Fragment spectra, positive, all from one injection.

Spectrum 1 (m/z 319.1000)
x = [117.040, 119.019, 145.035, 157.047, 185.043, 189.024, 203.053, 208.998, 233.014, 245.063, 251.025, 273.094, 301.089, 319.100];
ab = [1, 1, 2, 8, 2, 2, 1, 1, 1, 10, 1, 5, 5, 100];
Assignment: C11H20NaO9+; most likely C11H20O9 as [M+Na]+. No structure assigned. (p = 0.96). Eluted at 51 s.
Assigned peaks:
  319.100 precursor
  301.089 C11H18NaO8+
  245.063 C8H14NaO7+
  203.053 C6H12NaO6+
  189.024 C3H9O9+
  185.043 C6H10NaO5+
  157.047 C5H10NaO4+

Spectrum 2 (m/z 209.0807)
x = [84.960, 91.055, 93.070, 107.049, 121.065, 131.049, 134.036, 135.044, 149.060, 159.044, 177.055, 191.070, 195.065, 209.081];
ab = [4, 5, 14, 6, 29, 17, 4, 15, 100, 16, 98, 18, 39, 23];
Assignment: The ion is C11H13O4+. Possibly formed in the source. (p = 1.00). Eluted at 56 s.
Assigned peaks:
  209.081 precursor
  195.065 C10H11O4+
  191.070 C11H11O3+
  177.055 C10H9O3+
  159.044 C10H7O2+
  149.060 C9H9O2+
  135.044 C8H7O2+
  131.049 C9H7O+
  121.065 C8H9O+
  107.049 C7H7O+
  93.070 C7H9+
  91.055 C7H7+

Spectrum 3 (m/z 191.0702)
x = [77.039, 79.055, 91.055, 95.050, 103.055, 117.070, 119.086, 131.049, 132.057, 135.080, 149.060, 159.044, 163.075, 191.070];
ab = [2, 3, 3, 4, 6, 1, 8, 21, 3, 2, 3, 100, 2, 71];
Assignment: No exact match. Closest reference: Sinapyl alcohol, COc1cc(C=CCO)cc(OC)c1O ([M+H-H2O]+ 193.0859), shifted by -2.0157 (-H2). (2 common, 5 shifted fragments) Ion formula C11H11O3+. Treat the relationship as a lead only. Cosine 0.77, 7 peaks. Possibly an in-source product of scan 2. Eluted at 57 s.
Assigned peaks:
  191.070 precursor
  163.075 C10H11O2+
  159.044 C10H7O2+
  149.060 C9H9O2+
  135.080 C9H11O+
  131.049 C9H7O+
  119.086 C9H11+
  117.070 C9H9+
  103.055 C8H7+
  95.050 C6H7O+
  91.055 C7H7+
  79.055 C6H7+
  77.039 C6H5+

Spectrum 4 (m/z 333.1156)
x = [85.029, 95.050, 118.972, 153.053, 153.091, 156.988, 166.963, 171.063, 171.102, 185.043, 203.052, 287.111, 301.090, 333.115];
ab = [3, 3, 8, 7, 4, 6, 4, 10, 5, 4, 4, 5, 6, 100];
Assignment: C12H22NaO9+; most likely C12H22O9 as [M+Na]+. No structure assigned. (p = 0.98). Eluted at 61 s.
Assigned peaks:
  333.115 precursor
  301.090 C11H18NaO8+
  287.111 C11H20NaO7+
  185.043 C6H10NaO5+
  171.102 C9H15O3+
  171.063 C6H12NaO4+
  153.091 C9H13O2+
  153.053 C6H10NaO3+
  95.050 C6H7O+
  85.029 C4H5O2+

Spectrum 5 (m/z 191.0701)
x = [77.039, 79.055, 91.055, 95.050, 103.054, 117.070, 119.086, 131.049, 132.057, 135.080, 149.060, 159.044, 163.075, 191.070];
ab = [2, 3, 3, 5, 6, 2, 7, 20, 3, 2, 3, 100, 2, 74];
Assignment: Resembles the [M+H-H2O]+ spectrum of Sinapyl alcohol (COc1cc(C=CCO)cc(OC)c1O, m/z 193.0859); the precursor differs by -H2. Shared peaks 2, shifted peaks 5. Ion formula C11H11O3+. The link is tentative. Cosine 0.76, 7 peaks. Eluted at 63 s.
Assigned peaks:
  191.070 precursor
  163.075 C10H11O2+
  159.044 C10H7O2+
  149.060 C9H9O2+
  135.080 C9H11O+
  131.049 C9H7O+
  119.086 C9H11+
  117.070 C9H9+
  103.054 C8H7+
  95.050 C6H7O+
  91.055 C7H7+
  79.055 C6H7+
  77.039 C6H5+

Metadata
Sample origin: Stachytarpheta cayennensis
Instrument: Q Exactive
Extract: methanol-water (4:1)
Latitude and longitude as deposited: 21.63 N, 158.04 W
Material: plant
Method: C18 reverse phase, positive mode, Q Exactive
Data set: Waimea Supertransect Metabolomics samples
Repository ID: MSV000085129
